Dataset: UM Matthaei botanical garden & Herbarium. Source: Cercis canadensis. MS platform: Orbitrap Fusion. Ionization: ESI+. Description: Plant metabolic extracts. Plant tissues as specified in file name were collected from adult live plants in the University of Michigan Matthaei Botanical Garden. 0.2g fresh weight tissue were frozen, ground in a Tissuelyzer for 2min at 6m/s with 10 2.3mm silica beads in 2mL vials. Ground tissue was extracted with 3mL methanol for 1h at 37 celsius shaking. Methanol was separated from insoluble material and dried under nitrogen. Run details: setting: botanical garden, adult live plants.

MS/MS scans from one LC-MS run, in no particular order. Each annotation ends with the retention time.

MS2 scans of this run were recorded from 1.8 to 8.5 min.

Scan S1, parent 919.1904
mz[64.9657]=3 mz[78.1086]=3 mz[98.0683]=3 mz[104.9784]=3 mz[162.9081]=3 mz[169.0470]=15(C6H10NaO4+) mz[325.0316]=78(C15H10NaO7+) mz[471.0903]=100(C21H20NaO11+) mz[645.5181]=4 mz[747.7031]=4
Annotation: Ion formula C42H40NaO22+; adduct and structure open. Class: Flavonoids. Retention 4.87 min.

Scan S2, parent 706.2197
mz[85.0291]=2 mz[139.0388]=2 mz[140.0469]=3 mz[155.0702]=9(C8H11O3+) mz[162.0764]=1 mz[167.0340]=11(C8H7O4+) mz[181.0495]=100(C9H9O4+) mz[199.0601]=66(C9H11O5+) mz[325.0916]=3 mz[343.1033]=5(C15H19O9+)
Annotation: Likely formula C29H36O19 ([M+NH4]+, ion C29H40NO19+). Class: Tannins. Retention 4.09 min.

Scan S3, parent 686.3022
mz[71.0499]=4 mz[85.0289]=11(C4H5O2+) mz[129.0548]=8(C6H9O3+) mz[137.0594]=13(C8H9O2+) mz[151.0754]=15(C9H11O2+) mz[163.0754]=12(C10H11O2+) mz[164.0922]=3 mz[175.0755]=3 mz[177.0912]=15(C11H13O2+) mz[189.0910]=7(C12H13O2+) mz[195.1016]=5(C11H15O3+) mz[219.1013]=7(C13H15O3+) mz[221.1170]=6(C13H17O3+) mz[287.1280]=24(C17H19O4+) mz[313.1427]=21(C19H21O4+) mz[331.1541]=100(C19H23O5+) mz[331.1936]=5 mz[343.1542]=11(C20H23O5+) mz[355.1553]=4 mz[367.1545]=5(C22H23O5+) mz[385.1633]=5 mz[423.1818]=3
Annotation: Likely formula C32H44O15 ([M+NH4]+, ion C32H48NO15+). Class: 2-arylbenzofuran flavonoids. Retention 4.29 min.
Ranked candidates for C32H44O15 [M+NH4]+: COc1cc(C2Oc3c(OC)cc(CCCO)cc3C2COC2OC(COC3OC(C)C(O)C(O)C3O)C(O)C(O)C2O)ccc1O 0.11; COc1cc(C2Oc3c(OC)cc(CCCOC4OC(CO)C(O)C(O)C4O)cc3C2COC2OC(C)C(O)C(O)C2O)ccc1O 0.05; COc1cc(C2Oc3c(OC)cc(CCCO)cc3C2COC2OC(CO)C(O)C(O)C2O)ccc1OC1OC(C)C(O)C(O)C1O (in silico) 0.05; none of these 0.79

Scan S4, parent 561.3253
mz[91.9497]=1 mz[119.9711]=1 mz[123.0441]=2 mz[137.0600]=2 mz[160.0758]=4 mz[172.0767]=2 mz[189.1016]=3 mz[233.0921]=11 mz[311.1286]=2 mz[373.1697]=1 mz[373.6745]=2 mz[381.2623]=9(C20H38NaO5+) mz[399.2716]=67(C20H40NaO6+) mz[415.1992]=2 mz[499.3240]=1 mz[561.3250]=100(C26H50NaO11+ (precursor))
Annotation: Likely formula C26H50O11 ([M+Na]+, ion C26H50NaO11+). Retention 4.66 min.

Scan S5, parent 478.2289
mz[57.0343]=13 mz[73.0292]=42(C3H5O2+) mz[85.0289]=32(C4H5O2+) mz[97.0289]=39(C5H5O2+) mz[107.0495]=100(C7H7O+) mz[115.0393]=62(C5H7O3+) mz[127.0391]=29(C6H7O3+) mz[133.0496]=10(C5H9O4+) mz[145.0499]=23(C6H9O4+) mz[149.0962]=76(C10H13O+) mz[150.0759]=10(C5H12NO4+) mz[173.0602]=12(C11H9O2+) mz[215.1070]=17(C14H15O2+) mz[223.0597]=12(C11H11O5+) mz[233.0796]=11 mz[233.1178]=19(C14H17O3+) mz[241.0708]=13(C11H13O6+) mz[275.1284]=18 mz[331.0821]=18 mz[332.0848]=35 mz[335.2155]=10 mz[335.2518]=15
Annotation: Tentative: 4-(4-Hydroxyphenyl)-2-butanyl 6-O-[(4xi)-alpha-L-threo-pentofuranosyl]-beta-D-glucopyranoside (C21H32O11, [M+NH4]+), CC(CCc1ccc(O)cc1)OC1OC(COC2OC(CO)C(O)C2O)C(O)C(O)C1O, or a close isomer. (Fatty Acyls). Retention 4.07 min.

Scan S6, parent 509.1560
mz[123.0443]=30(C7H7O2+) mz[135.0442]=76(C8H7O2+) mz[139.0390]=100(C7H7O3+) mz[151.0391]=40(C8H7O3+) mz[163.0390]=33(C9H7O3+) mz[204.0655]=25(C11H10NO3+) mz[221.0923]=15(C11H13N2O3+) mz[259.0602]=14(C14H11O5+) mz[261.0756]=26(C14H13O5+) mz[271.0602]=48(C15H11O5+) mz[289.0706]=66(C15H13O6+) mz[292.0966]=16(C18H14NO3+) mz[308.0911]=12(C18H14NO4+) mz[340.0828]=16(C18H14NO6+) mz[357.1078]=9(C18H17N2O6+) mz[365.1140]=9(C20H17N2O5+) mz[382.0931]=14(C20H16NO7+) mz[417.1207]=15(C21H21O9+) mz[418.1286]=9(C24H20NO6+) mz[474.1216]=10(C26H20NO8+) mz[491.1440]=12(C26H23N2O8+) mz[492.1289]=10(C26H22NO9+)
Annotation: Likely formula C26H24N2O9 ([M+H]+, ion C26H25N2O9+). Retention 3.72 min.

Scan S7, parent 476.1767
mz[69.0342]=8(C4H5O+) mz[85.0290]=14(C4H5O2+) mz[87.0445]=17(C4H7O2+) mz[88.0761]=4 mz[97.0291]=25(C5H5O2+) mz[107.0497]=7 mz[110.0240]=3 mz[115.0392]=63(C5H7O3+) mz[127.0393]=6(C6H7O3+) mz[133.0496]=64(C5H9O4+) mz[145.0495]=4(C6H9O4+) mz[147.0441]=74(C9H7O2+) mz[150.0761]=14(C5H12NO4+) mz[165.0547]=100(C9H9O3+) mz[189.0547]=9(C11H9O3+) mz[207.0652]=14(C11H11O4+) mz[243.0650]=5(C14H11O4+) mz[246.9120]=3 mz[278.2271]=4 mz[279.0857]=7(C14H15O6+) mz[310.2850]=4 mz[476.1748]=7(C20H30NO12+ (precursor))
Annotation: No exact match. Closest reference: a known compound, O=C(O)CCc1cc2ccoc2cc1OC1OC(COC2OCC(O)(CO)C2O)C(O)C(O)C1O ([M+NH4]+ 518.1868), shifted by -42.0106 (-C2H2O). So [M+NH4]+ of C20H26O12. Treat the relationship as a lead only. Retention 3.66 min.

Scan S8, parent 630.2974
mz[67.8849]=2 mz[94.0252]=2 mz[95.0860]=2 mz[121.0650]=10(C8H9O+) mz[143.0704]=5(C7H11O3+) mz[145.0493]=4 mz[157.0863]=8(C8H13O3+) mz[189.1271]=5(C13H17O+) mz[193.1223]=7(C12H17O2+) mz[199.1120]=3 mz[207.1384]=7(C13H19O2+) mz[211.1326]=12(C12H19O3+) mz[213.1722]=2 mz[217.1224]=43(C14H17O2+) mz[229.1430]=4(C12H21O4+) mz[235.1331]=79(C14H19O3+) mz[235.7768]=2 mz[253.1434]=100(C14H21O4+) mz[271.1541]=18(C14H23O5+) mz[289.1643]=26(C14H25O6+) mz[434.1568]=2 mz[524.1079]=3
Annotation: Likely formula C26H44O16 ([M+NH4]+, ion C26H48NO16+). Class: Fatty Acyls. Retention 3.97 min.

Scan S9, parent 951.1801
mz[169.0470]=11(C6H10NaO4+) mz[341.0267]=72(C15H10NaO8+) mz[382.0543]=1 mz[487.0848]=100
Annotation: Ion formula C42H40NaO24+; adduct and structure open. Class: Flavonoids. Retention 4.51 min.

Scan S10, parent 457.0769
mz[111.0077]=2 mz[127.0392]=15(C6H7O3+) mz[127.9545]=1 mz[153.0182]=100(C7H5O4+) mz[179.0335]=15(C9H7O4+) mz[203.0341]=4 mz[217.0492]=2 mz[219.0658]=3 mz[227.0327]=2 mz[241.2314]=2 mz[245.0443]=10(C13H9O5+) mz[269.0443]=2 mz[287.0547]=79(C15H11O6+) mz[303.0499]=16(C15H11O7+) mz[305.0656]=18(C15H13O7+) mz[315.1902]=1 mz[331.0451]=18(C16H11O8+) mz[335.3367]=2 mz[335.3721]=5 mz[335.4103]=2 mz[356.0624]=2 mz[419.4866]=2
Annotation: Ion formula C22H17O11+; adduct and structure open. Retention 5.56 min.

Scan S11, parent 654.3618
mz[71.0499]=3(C4H7O+) mz[72.0814]=3(C4H10N+) mz[84.0813]=7(C5H10N+) mz[85.0289]=5(C4H5O2+) mz[129.1023]=17(C6H13N2O+) mz[259.1443]=7(C15H19N2O2+) mz[335.2621]=3 mz[353.1969]=5(C20H25N4O2+) mz[381.1926]=7(C24H25F2NO+•) mz[382.1767]=4 mz[399.2026]=16(C24H27F2NO2+•) mz[409.1871]=4 mz[410.1720]=5(C28H22F2N+) mz[427.1974]=40(C28H25F2N2+) mz[498.2736]=5(C32H34F2N3+) mz[509.2914]=4(C32H37N4O2+) mz[526.2657]=6 mz[538.2654]=3(C34H34F2N3O+) mz[555.2928]=14 mz[626.3688]=4(C38H46F2N5O+) mz[636.3509]=10(C39H44F2N5O+) mz[654.3608]=100(C39H46F2N5O2+ (precursor))
Annotation: Best formula C39H45F2N5O2 as [M+H]+; not identified further. Retention 4.58 min.
